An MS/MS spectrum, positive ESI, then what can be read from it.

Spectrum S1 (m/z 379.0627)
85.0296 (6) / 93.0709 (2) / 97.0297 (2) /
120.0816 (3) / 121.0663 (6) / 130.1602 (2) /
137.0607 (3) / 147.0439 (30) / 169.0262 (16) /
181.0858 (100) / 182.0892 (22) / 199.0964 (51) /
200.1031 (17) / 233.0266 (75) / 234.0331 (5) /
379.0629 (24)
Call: No confident match or formula. Eluted at 87 s.

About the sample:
Listed for the study as a whole: Homo sapiens, environmental samples
MS platform: Orbitrap (Q-Exactive)
Study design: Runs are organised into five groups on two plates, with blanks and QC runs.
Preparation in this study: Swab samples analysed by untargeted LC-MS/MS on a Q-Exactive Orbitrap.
This injection: material: swab
MassIVE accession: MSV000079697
